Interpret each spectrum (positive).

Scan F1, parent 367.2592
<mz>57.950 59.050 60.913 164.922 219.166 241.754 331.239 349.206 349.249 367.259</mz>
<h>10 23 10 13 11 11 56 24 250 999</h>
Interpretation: Likely formula C20H34N2O4 ([M+H]+, ion C20H35N2O4+). (p = 0.94). It comes off at 232 s.
Peak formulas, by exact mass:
  59.050: C3H7O+
  349.249: C20H33N2O3+
  367.259: C20H35N2O4+ (precursor)
Chance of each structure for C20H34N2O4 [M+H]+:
  CCCCCCC1CCC2(NC(=O)NC2=O)C1CCCCCCC(=O)O: 0.46
  not listed: 0.54

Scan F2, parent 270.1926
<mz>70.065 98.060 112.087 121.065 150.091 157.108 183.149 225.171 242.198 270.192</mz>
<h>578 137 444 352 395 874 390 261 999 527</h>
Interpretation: Best ion formula, uncertain: C12H24N5O2+. Likely class: Carboxylic acids and derivatives. (p = 0.83). It comes off at 177 s.
Peak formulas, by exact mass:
  70.065: C4H8N+
  98.060: C5H8NO+
  112.087: C5H10N3+
  121.065: C8H9O+
  150.091: C9H12NO+
  157.108: C6H13N4O+
  183.149: C10H19N2O+
  225.171: C11H21N4O+
  242.198: C11H24N5O+
  270.192: C12H24N5O2+ (precursor)
Chance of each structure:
  cyclo(L-Leu-Arg), CC(C)CC1NC(=O)C(CCCNC(=N)N)NC1=O as [M+H]+: 0.05
  CCC(C)C(NC(=O)C(N)CCCN=C(N)N)C(=O)O as [M+H-H2O]+: 0.05
  not listed: 0.90

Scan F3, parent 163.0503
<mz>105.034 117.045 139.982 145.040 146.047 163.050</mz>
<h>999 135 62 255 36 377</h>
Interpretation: Likely formula C8H6N2O2 ([M+H]+, ion C8H7N2O2+). (p = 0.78). It comes off at 173 s.
Peak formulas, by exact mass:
  105.034: C7H5O+
  117.045: C7H5N2+
  145.040: C8H5N2O+
  163.050: C8H7N2O2+ (precursor)
Chance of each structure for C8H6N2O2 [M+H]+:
  O=C1Nc2ccccc2C1=NO: 0.25
  2,3-Dihydroxyquinoxaline, O=c1[nH]c2ccccc2[nH]c1=O: 0.04
  3-nitroso-2H-isoindol-1-ol, O=Nc1[nH]c(O)c2ccccc12: 0.04
  not listed: 0.67

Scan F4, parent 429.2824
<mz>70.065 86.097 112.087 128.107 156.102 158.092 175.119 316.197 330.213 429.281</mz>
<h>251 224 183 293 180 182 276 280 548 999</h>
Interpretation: Likely formula C19H36N6O5 ([M+H]+, ion C19H37N6O5+). (p = 0.98). It comes off at 177 s.
Peak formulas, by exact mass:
  70.065: C4H8N+
  86.097: C5H12N+
  112.087: C5H10N3+
  128.107: C7H14NO+
  156.102: C8H14NO2+
  158.092: C6H12N3O2+
  175.119: C6H15N4O2+
  316.197: C13H26N5O4+
  330.213: C14H28N5O4+
  429.281: C19H37N6O5+ (precursor)

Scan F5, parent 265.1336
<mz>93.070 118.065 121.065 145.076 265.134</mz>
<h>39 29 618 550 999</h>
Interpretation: Likely formula C17H16N2O ([M+H]+, ion C17H17N2O+). (p = 0.91). It comes off at 184 s.
Peak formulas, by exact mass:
  93.070: C7H9+
  118.065: C8H8N+
  121.065: C8H9O+
  145.076: C9H9N2+
  265.134: C17H17N2O+ (precursor)
Chance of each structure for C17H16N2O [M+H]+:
  Oc1ccc(CCN=Cc2c[nH]c3ccccc23)cc1 (in silico): 0.13
  not listed: 0.87

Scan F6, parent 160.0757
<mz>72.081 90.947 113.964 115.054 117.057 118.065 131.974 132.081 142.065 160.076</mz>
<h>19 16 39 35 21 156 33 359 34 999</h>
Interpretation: Composition C10H10NO+; not identified further. (p = 1.00). It comes off at 169 s.
Peak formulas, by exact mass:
  115.054: C9H7+
  118.065: C8H8N+
  132.081: C9H10N+
  142.065: C10H8N+
  160.076: C10H10NO+ (precursor)

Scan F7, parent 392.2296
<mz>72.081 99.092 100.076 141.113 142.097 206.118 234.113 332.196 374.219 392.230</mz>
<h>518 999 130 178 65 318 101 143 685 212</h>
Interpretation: Likely formula C19H29N5O4 ([M+H]+, ion C19H30N5O4+). Likely class: Carboxylic acids and derivatives. (p = 0.97). It comes off at 162 s.
Peak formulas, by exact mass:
  72.081: C4H10N+
  99.092: C5H11N2+
  100.076: C5H10NO+
  141.113: C6H13N4+
  142.097: C6H12N3O+
  206.118: C12H16NO2+
  234.113: C13H16NO3+
  374.219: C19H28N5O3+
  392.230: C19H30N5O4+ (precursor)

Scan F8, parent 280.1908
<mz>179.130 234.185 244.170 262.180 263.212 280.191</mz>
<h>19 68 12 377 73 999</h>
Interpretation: Likely formula C16H25NO3 ([M+H]+, ion C16H26NO3+). (p = 0.96). It comes off at 209 s.
Peak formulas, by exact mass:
  234.185: C15H24NO+
  262.180: C16H24NO2+
  280.191: C16H26NO3+ (precursor)

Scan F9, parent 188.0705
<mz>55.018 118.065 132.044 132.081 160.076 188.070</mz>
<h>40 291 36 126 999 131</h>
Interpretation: Composition C11H10NO2+; not identified further. (p = 1.00). It comes off at 169 s.
Peak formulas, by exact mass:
  118.065: C8H8N+
  132.081: C9H10N+
  160.076: C10H10NO+
  188.070: C11H10NO2+ (precursor)

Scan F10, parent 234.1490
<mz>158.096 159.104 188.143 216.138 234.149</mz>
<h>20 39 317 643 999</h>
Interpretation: Composition C14H20NO2+; not identified further. (p = 1.00). It comes off at 158 s.
Peak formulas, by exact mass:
  188.143: C13H18N+
  216.138: C14H18NO+
  234.149: C14H20NO2+ (precursor)

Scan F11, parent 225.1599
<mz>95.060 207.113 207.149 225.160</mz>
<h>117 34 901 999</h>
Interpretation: Likely formula C12H20N2O2 ([M+H]+, ion C12H21N2O2+). (p = 0.95). It comes off at 173 s.
Peak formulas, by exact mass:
  95.060: C5H7N2+
  207.149: C12H19N2O+
  225.160: C12H21N2O2+ (precursor)
Chance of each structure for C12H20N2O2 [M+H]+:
  8-(1-methylimidazol-2-yl)octanoic acid, Cn1ccnc1CCCCCCCC(=O)O: 0.15
  not listed: 0.85

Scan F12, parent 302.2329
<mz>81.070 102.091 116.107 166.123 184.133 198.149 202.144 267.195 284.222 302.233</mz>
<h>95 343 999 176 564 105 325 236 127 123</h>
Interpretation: Composition C16H32NO4+; not identified further. (p = 0.99). It comes off at 212 s.
Peak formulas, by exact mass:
  81.070: C6H9+
  102.091: C5H12NO+
  116.107: C6H14NO+
  166.123: C10H16NO+
  184.133: C10H18NO2+
  198.149: C11H20NO2+
  202.144: C10H20NO3+
  267.195: C16H27O3+
  284.222: C16H30NO3+
  302.233: C16H32NO4+ (precursor)

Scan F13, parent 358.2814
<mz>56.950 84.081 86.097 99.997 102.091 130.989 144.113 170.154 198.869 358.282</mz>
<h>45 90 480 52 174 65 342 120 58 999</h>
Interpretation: Likely formula C17H35N5O3 ([M+H]+, ion C17H36N5O3+). Likely class: Carboxylic acids and derivatives. (p = 0.93). It comes off at 177 s.
Peak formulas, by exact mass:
  84.081: C5H10N+
  86.097: C5H12N+
  102.091: C5H12NO+
  144.113: C6H14N3O+
  170.154: C10H20NO+
  358.282: C17H36N5O3+ (precursor)
Chance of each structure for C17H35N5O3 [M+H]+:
  CC(C)CC(=O)NC(CC(C)C)C(=O)NC(CO)CCCNC(=N)N (in silico): 0.13
  CCC(C)C(NC(=O)CC(C)C)C(=O)NC(CO)CCCNC(=N)N (in silico): 0.03
  not listed: 0.84

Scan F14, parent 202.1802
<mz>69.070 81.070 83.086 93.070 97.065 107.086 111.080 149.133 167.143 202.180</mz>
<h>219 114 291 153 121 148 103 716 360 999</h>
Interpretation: Composition C11H24NO2+; not identified further. (p = 1.00). It comes off at 176 s.
Peak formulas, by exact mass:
  69.070: C5H9+
  81.070: C6H9+
  83.086: C6H11+
  93.070: C7H9+
  97.065: C6H9O+
  107.086: C8H11+
  111.080: C7H11O+
  149.133: C11H17+
  167.143: C11H19O+
  202.180: C11H24NO2+ (precursor)

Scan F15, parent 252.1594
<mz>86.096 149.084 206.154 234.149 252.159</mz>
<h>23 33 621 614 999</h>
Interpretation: Likely formula C14H21NO3 ([M+H]+, ion C14H22NO3+). (p = 0.93). It comes off at 183 s.
Peak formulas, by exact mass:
  206.154: C13H20NO+
  234.149: C14H20NO2+
  252.159: C14H22NO3+ (precursor)
Chance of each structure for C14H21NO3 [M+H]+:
  CC(C)CC(NCCc1ccc(O)cc1)C(=O)O: 0.10
  8-(5-hydroxy-6-methyl-2-pyridinyl)octanoic acid, Cc1nc(CCCCCCCC(=O)O)ccc1O: 0.06
  2-[(2-hydroxy-2-phenylethyl)amino]-4-methylpentanoic acid, CC(C)CC(NCC(O)c1ccccc1)C(=O)O: 0.05
  not listed: 0.79

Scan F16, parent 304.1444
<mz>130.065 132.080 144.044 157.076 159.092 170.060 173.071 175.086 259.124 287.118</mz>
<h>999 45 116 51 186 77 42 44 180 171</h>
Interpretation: Likely formula C19H17N3O ([M+H]+, ion C19H18N3O+). (p = 0.93). It comes off at 215 s.
Peak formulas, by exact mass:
  130.065: C9H8N+
  132.080: C9H10N+
  144.044: C9H6NO+
  157.076: C10H9N2+
  159.092: C10H11N2+
  170.060: C11H8NO+
  173.071: C10H9N2O+
  175.086: C10H11N2O+
  259.124: C18H15N2+
  287.118: C19H15N2O+

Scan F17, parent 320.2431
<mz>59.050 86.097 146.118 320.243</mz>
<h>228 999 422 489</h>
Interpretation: The ion is best explained as C16H34NO5+. It comes off at 150 s.
Peak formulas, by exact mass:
  59.050: C3H7O+
  320.243: C16H34NO5+ (precursor)

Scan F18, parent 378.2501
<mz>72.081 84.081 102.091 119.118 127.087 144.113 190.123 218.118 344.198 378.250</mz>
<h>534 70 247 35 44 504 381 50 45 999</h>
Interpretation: Likely formula C19H31N5O3 ([M+H]+, ion C19H32N5O3+). Likely class: Carboxylic acids and derivatives. (p = 0.97). It comes off at 167 s.
Peak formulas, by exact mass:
  72.081: C4H10N+
  84.081: C5H10N+
  102.091: C5H12NO+
  119.118: C5H15N2O+
  127.087: C6H11N2O+
  144.113: C6H14N3O+
  190.123: C12H16NO+
  218.118: C13H16NO2+
  378.250: C19H32N5O3+ (precursor)

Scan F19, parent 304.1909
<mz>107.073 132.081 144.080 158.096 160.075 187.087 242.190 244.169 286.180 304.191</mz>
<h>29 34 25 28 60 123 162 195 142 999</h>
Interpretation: Composition C18H26NO3+; not identified further. (p = 0.99). It comes off at 195 s.
Peak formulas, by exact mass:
  107.073: C7H9N+•
  132.081: C9H10N+
  144.080: C10H10N+
  158.096: C11H12N+
  160.075: C10H10NO+
  242.190: C17H24N+
  244.169: C16H22NO+
  286.180: C18H24NO2+
  304.191: C18H26NO3+ (precursor)

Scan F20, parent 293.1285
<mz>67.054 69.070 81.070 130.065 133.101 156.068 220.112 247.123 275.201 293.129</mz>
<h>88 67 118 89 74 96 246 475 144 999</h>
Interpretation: Composition C18H17N2O2+; not identified further. (p = 0.98). It comes off at 207 s.
Peak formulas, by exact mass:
  67.054: C5H7+
  69.070: C5H9+
  81.070: C6H9+
  130.065: C9H8N+
  133.101: C10H13+
  156.068: C10H8N2+•
  220.112: C16H14N+
  247.123: C17H15N2+
  293.129: C18H17N2O2+ (precursor)
Chance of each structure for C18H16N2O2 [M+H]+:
  O=C(O)C1Cc2c([nH]c3ccccc23)C(c2ccccc2)N1: 0.17
  2-(1H-indol-3-ylmethylideneamino)-3-phenylpropanoic acid, O=C(O)C(Cc1ccccc1)N=Cc1c[nH]c2ccccc12: 0.04
  not listed: 0.79

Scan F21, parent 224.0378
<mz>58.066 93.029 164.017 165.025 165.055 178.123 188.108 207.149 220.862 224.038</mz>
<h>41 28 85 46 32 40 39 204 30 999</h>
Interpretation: Unassigned. It comes off at 182 s.

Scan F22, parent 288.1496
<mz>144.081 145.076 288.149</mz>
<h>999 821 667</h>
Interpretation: Likely formula C19H17N3 ([M+H]+, ion C19H18N3+). Likely class: Indoles and derivatives. (p = 0.97). It comes off at 230 s.
Peak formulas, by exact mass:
  144.081: C10H10N+
  145.076: C9H9N2+
  288.149: C19H18N3+ (precursor)

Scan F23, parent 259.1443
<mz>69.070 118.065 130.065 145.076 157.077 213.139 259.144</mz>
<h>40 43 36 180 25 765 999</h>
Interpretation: Likely formula C15H18N2O2 ([M+H]+, ion C15H19N2O2+). Likely class: Carboxylic acids and derivatives. (p = 0.77). It comes off at 194 s.
Peak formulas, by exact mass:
  69.070: C5H9+
  118.065: C8H8N+
  130.065: C9H8N+
  145.076: C9H9N2+
  213.139: C14H17N2+
  259.144: C15H19N2O2+ (precursor)
Chance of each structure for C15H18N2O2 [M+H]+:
  CCC(C)C(N=Cc1c[nH]c2ccccc12)C(=O)O (in silico): 0.14
  2-(1H-indol-3-ylmethylideneamino)-4-methylpentanoic acid, CC(C)CC(N=Cc1c[nH]c2ccccc12)C(=O)O: 0.09
  not listed: 0.77

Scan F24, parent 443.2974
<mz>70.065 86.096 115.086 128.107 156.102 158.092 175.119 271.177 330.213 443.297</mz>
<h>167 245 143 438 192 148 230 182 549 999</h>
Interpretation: Likely formula C20H38N6O5 ([M+H]+, ion C20H39N6O5+). (p = 0.99). It comes off at 200 s.
Peak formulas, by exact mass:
  70.065: C4H8N+
  86.096: C5H12N+
  115.086: C5H11N2O+
  128.107: C7H14NO+
  156.102: C8H14NO2+
  158.092: C6H12N3O2+
  175.119: C6H15N4O2+
  271.177: C12H23N4O3+
  330.213: C14H28N5O4+
  443.297: C20H39N6O5+ (precursor)

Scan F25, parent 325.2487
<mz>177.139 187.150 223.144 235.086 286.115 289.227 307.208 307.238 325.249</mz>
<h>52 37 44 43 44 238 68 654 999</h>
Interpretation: Likely formula C18H32N2O3 ([M+H]+, ion C18H33N2O3+). (p = 0.90). It comes off at 229 s.
Peak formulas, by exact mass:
  177.139: C11H17N2+
  223.144: C12H19N2O2+
  289.227: C18H29N2O+
  307.238: C18H31N2O2+
  325.249: C18H33N2O3+ (precursor)

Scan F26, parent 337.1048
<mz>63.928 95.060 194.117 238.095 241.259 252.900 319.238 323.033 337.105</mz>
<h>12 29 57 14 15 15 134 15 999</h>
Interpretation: No confident match or formula. It comes off at 233 s.

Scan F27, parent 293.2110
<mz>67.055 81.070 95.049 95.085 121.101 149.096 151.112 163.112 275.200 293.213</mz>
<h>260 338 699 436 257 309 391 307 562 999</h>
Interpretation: [M+H-H2O]+ of FA 18:3;O2, C18H30O4; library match, given at the level the spectrum supports. Belongs to fatty acid. It comes off at 229 s.
Peak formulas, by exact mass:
  67.055: C5H7+
  81.070: C6H9+
  95.049: C6H7O+
  95.085: C7H11+
  149.096: C10H13O+
  163.112: C11H15O+
  275.200: C18H27O2+
  293.213: C18H29O3+ (precursor)

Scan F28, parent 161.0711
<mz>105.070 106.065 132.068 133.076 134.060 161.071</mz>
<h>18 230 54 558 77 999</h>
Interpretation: Likely formula C9H8N2O ([M+H]+, ion C9H9N2O+). (p = 1.00). It comes off at 175 s.
Peak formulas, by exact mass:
  106.065: C7H8N+
  133.076: C8H9N2+
  134.060: C8H8NO+
  161.071: C9H9N2O+ (precursor)
Chance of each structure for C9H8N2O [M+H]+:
  N-(1H-indol-3-yl)formamide, O=CNc1c[nH]c2ccccc12: 0.20
  4-(1,3-oxazol-5-yl)aniline, Nc1ccc(-c2cnco2)cc1: 0.04
  not listed: 0.76

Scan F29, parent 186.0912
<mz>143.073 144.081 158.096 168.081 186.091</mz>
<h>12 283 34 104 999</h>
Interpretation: Likely formula C12H11NO ([M+H]+, ion C12H12NO+). Likely class: Indoles and derivatives. (p = 0.90). It comes off at 199 s.
Peak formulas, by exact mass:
  144.081: C10H10N+
  158.096: C11H12N+
  168.081: C12H10N+
  186.091: C12H12NO+ (precursor)

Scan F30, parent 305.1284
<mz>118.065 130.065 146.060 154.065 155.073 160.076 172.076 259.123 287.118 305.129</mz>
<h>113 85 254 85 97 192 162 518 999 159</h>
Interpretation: Likely formula C19H16N2O2 ([M+H]+, ion C19H17N2O2+). (p = 0.77). It comes off at 231 s.
Peak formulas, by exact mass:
  118.065: C8H8N+
  130.065: C9H8N+
  146.060: C9H8NO+
  154.065: C11H8N+
  160.076: C10H10NO+
  172.076: C11H10NO+
  259.123: C18H15N2+
  287.118: C19H15N2O+
  305.129: C19H17N2O2+ (precursor)
Chance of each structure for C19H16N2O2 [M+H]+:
  3-[3-hydroxy-1-(1H-indol-3-yl)propylidene]-1H-indol-2-one, O=C1Nc2ccccc2C1=C(CCO)c1c[nH]c2ccccc12: 0.18
  CC1(O)C(=Cc2c[nH]c3ccccc23)C(=O)Nc2ccccc21: 0.10
  not listed: 0.72

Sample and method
Source given for the study: environmental samples
MS platform: Q Exactive
Study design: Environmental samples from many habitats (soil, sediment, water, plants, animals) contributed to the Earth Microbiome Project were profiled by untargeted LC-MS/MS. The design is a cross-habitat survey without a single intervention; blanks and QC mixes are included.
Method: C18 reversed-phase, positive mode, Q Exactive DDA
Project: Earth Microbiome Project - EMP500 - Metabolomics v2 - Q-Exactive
